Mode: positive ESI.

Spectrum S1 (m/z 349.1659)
215.1070 = 37 (C14H15O2+), 229.1225 = 46 (C15H17O2+), 243.1382 = 33 (C16H19O2+), 257.1176 = 45 (C16H17O3+ (C3H8O3 lost))
271.1333 = 48 (C17H19O3+ (C2H6O3 lost)), 289.1440 = 53 (C17H21O4+ (C2H4O2 lost)), 317.1393 = 53 (C18H21O5+ (CH4O lost)), 331.1541 = 39 (C19H23O5+ (H2O lost))
331.1913 = 41, 349.1640 = 100 (C19H25O6+ precursor)
-> Composition C19H25O6+; not identified further. Estimated probability 1.00. It comes off at 4.6 min.

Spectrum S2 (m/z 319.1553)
171.1169 = 24 (C13H15+), 199.1123 = 35 (C14H15O+), 213.1274 = 27 (C15H17O+), 227.1068 = 27 (C15H15O2+ (C3H8O3 lost))
241.1223 = 37 (C16H17O2+ (C2H6O3 lost)), 259.1329 = 46 (C16H19O3+ (C2H4O2 lost)), 273.1495 = 25 (C17H21O3+ (CH2O2 lost)), 287.1285 = 36 (C17H19O4+ (CH4O lost))
301.1439 = 36 (C18H21O4+ (H2O lost)), 319.1542 = 100 (C18H23O5+ precursor)
-> Composition C18H23O5+; not identified further. Estimated probability 1.00. It comes off at 4.6 min.

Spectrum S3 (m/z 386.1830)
231.1020 = 60, 259.0971 = 52 (C15H15O4+), 259.1333 = 64 (C16H19O3+), 277.1078 = 69 (C15H17O5+)
291.1235 = 59 (C16H19O5+ (C2H9NO3 lost)), 291.1598 = 65 (C17H23O4+ (CH5NO4 lost)), 319.1180 = 62 (C17H19O6+ (CH9NO2 lost)), 319.1548 = 67
337.1289 = 100 (C17H21O7+ (CH7NO lost)), 337.1654 = 73
-> Likely formula C18H24O8 ([M+NH4]+, ion C18H28NO8+). Estimated probability 0.97. It comes off at 4.6 min.

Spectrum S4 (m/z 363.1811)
187.1118 = 34 (C13H15O+), 243.1387 = 41 (C16H19O2+), 257.1175 = 36 (C16H17O3+), 271.1332 = 34 (C17H19O3+ (C3H8O3 lost))
285.1494 = 44 (C18H21O3+ (C2H6O3 lost)), 303.1599 = 43 (C18H23O4+ (C2H4O2 lost)), 313.1439 = 36 (C19H21O4+ (CH6O2 lost)), 331.1549 = 54 (C19H23O5+ (CH4O lost))
345.1698 = 48 (C20H25O5+ (H2O lost)), 363.1804 = 100 (C20H27O6+ precursor)
-> Likely formula C20H26O6 ([M+H]+, ion C20H27O6+). Estimated probability 0.89. It comes off at 4.6 min.

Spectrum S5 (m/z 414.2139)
259.1335 = 45, 273.1131 = 42, 287.1284 = 86 (C17H19O4+), 301.1443 = 45 (C18H21O4+)
305.1387 = 58 (C17H21O5+), 319.1547 = 95 (C18H23O5+ (C2H9NO3 lost)), 347.1497 = 77 (C19H23O6+ (CH9NO2 lost)), 365.1224 = 48
365.1612 = 100 (C19H25O7+ (CH7NO lost)), 379.1769 = 60 (C20H27O7+ (H2O + NH3 lost))
-> Likely formula C20H28O8 ([M+NH4]+, ion C20H32NO8+). Estimated probability 0.97. It comes off at 4.6 min.

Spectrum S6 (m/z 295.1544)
161.0963 = 53 (C11H13O+), 175.1120 = 68 (C12H15O+), 189.0912 = 56 (C12H13O2+), 189.1275 = 45 (C13H17O+)
203.1069 = 79 (C13H15O2+ (C3H8O3 lost)), 217.1229 = 83 (C14H17O2+ (C2H6O3 lost)), 235.1327 = 81 (C14H19O3+ (C2H4O2 lost)), 245.1177 = 48 (C15H17O3+ (CH6O2 lost))
263.1294 = 100 (C15H19O4+ (CH4O lost)), 295.1565 = 51 (C16H23O5+ precursor)
-> Likely formula C16H22O5 ([M+H]+, ion C16H23O5+). Estimated probability 0.87. It comes off at 4.7 min.

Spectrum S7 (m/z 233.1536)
83.0499 = 35 (C5H7O+), 109.0654 = 7 (C7H9O+), 145.1014 = 9 (C11H13+ (C4H8O2 lost)), 173.0964 = 10 (C12H13O+ (C3H8O lost))
173.1327 = 8 (C13H17+ (C2H4O2 lost)), 175.1121 = 7 (C12H15O+ (C3H6O lost)), 191.1434 = 7 (C13H19O+ (C2H2O lost)), 192.1387 = 12
215.1435 = 11 (C15H19O+ (H2O lost)), 233.1540 = 100 (C15H21O2+ precursor)
-> Composition C15H21O2+; not identified further. Estimated probability 1.00. It comes off at 4.7 min.

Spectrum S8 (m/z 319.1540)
185.0964 = 42 (C13H13O+), 199.1123 = 47 (C14H15O+), 227.1069 = 57 (C15H15O2+ (C3H8O3 lost)), 241.1227 = 45 (C16H17O2+ (C2H6O3 lost))
245.1179 = 36 (C15H17O3+ (C3H6O2 lost)), 259.1335 = 57 (C16H19O3+ (C2H4O2 lost)), 287.1285 = 51 (C17H19O4+ (CH4O lost)), 301.1439 = 38 (C18H21O4+ (H2O lost))
301.1806 = 36, 319.1537 = 100 (C18H23O5+ precursor)
-> Composition C18H23O5+; not identified further. Estimated probability 0.99. It comes off at 4.7 min.

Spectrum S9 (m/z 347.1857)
227.1071 = 35 (C15H15O2+), 241.1223 = 32 (C16H17O2+), 255.1019 = 30, 269.1534 = 35 (C18H21O2+ (C2H6O3 lost))
287.1295 = 43 (C17H19O4+ (C3H8O lost)), 287.1658 = 63 (C18H23O3+ (C2H4O2 lost)), 315.1243 = 39, 315.1609 = 46 (C19H23O4+ (CH4O lost))
329.1766 = 74 (C20H25O4+ (H2O lost)), 347.1865 = 100 (C20H27O5+ precursor)
-> Composition C20H27O5+; not identified further. Estimated probability 1.00. It comes off at 4.7 min.

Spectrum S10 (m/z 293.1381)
173.0965 = 56 (C12H13O+), 187.1118 = 42 (C13H15O+), 191.1069 = 35 (C12H15O2+), 201.0919 = 41 (C13H13O2+ (C3H8O3 lost))
215.1069 = 78 (C14H15O2+ (C2H6O3 lost)), 219.1018 = 40 (C13H15O3+ (C3H6O2 lost)), 233.1176 = 100 (C14H17O3+ (C2H4O2 lost)), 243.1021 = 62 (C15H15O3+ (CH6O2 lost))
261.1127 = 87 (C15H17O4+ (CH4O lost)), 293.1389 = 68 (C16H21O5+ precursor)
-> Composition C16H21O5+; not identified further. Estimated probability 1.00. It comes off at 4.7 min.

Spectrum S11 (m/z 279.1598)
159.1171 = 36 (C12H15+), 201.1275 = 46 (C14H17O+ (C2H6O3 lost)), 205.1224 = 38 (C13H17O2+ (C3H6O2 lost)), 219.0567 = 46
219.1019 = 62 (C13H15O3+ (C3H8O lost)), 219.1377 = 61 (C14H19O2+ (C2H4O2 lost)), 229.1225 = 41 (C15H17O2+ (CH6O2 lost)), 247.1334 = 100 (C15H19O3+ (CH4O lost))
261.1492 = 37 (C16H21O3+ (H2O lost)), 279.1598 = 70 (C16H23O4+ precursor)
-> Composition C16H23O4+; not identified further. Estimated probability 1.00. It comes off at 4.8 min.

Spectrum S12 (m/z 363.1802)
105.0341 = 67 (C7H5O+), 149.0600 = 40 (C9H9O2+), 163.0756 = 57 (C10H11O2+), 177.0549 = 47 (C10H9O3+)
191.0706 = 100 (C11H11O3+), 209.0811 = 47 (C11H13O4+), 285.1501 = 49 (C18H21O3+ (C2H6O3 lost)), 331.1555 = 48 (C19H23O5+ (CH4O lost))
345.1712 = 40 (C20H25O5+ (H2O lost)), 363.1812 = 99 (C20H27O6+ precursor)
-> Composition C20H27O6+; not identified further. Estimated probability 1.00. It comes off at 4.8 min.

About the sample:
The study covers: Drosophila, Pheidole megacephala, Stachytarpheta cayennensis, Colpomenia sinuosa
Acquired on: Q Exactive
Extract: methanol (100%)
Latitude and longitude as deposited: 21.63 N, 158.05 W
Material: seawater dissolved organic matter
Method: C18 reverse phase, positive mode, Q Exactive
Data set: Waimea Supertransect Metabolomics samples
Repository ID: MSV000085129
